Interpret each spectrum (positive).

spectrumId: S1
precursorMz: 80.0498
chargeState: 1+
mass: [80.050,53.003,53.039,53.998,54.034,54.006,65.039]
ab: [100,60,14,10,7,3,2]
Not annotated. Retention time: 10.4 min. CE 30.

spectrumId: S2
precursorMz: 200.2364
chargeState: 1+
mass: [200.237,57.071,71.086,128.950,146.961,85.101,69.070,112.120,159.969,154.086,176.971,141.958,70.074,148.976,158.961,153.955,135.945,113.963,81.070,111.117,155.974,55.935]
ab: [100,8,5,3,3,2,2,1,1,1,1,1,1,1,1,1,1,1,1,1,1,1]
The ion is C13H30N+. Likely class: Organonitrogen compounds. Retention time: 10.4 min. CE 30.

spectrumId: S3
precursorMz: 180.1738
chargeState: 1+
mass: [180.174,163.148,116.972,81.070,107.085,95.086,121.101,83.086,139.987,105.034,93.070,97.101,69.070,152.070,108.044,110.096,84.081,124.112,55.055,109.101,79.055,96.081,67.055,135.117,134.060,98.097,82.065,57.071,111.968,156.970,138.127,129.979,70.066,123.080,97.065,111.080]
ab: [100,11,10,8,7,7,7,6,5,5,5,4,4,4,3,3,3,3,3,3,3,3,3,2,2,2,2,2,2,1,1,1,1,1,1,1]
The ion is C12H22N+. Possibly formed in the source. Retention time: 10.4 min. CE 30.

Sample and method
Organism: Homo sapiens
Method: positive mode, HSS T3 reversed phase
Strain: RKO
Material: colorectal cancer cells
Treatment: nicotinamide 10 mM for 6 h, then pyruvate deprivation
Time: 72 h pyruvate deprivation
Sample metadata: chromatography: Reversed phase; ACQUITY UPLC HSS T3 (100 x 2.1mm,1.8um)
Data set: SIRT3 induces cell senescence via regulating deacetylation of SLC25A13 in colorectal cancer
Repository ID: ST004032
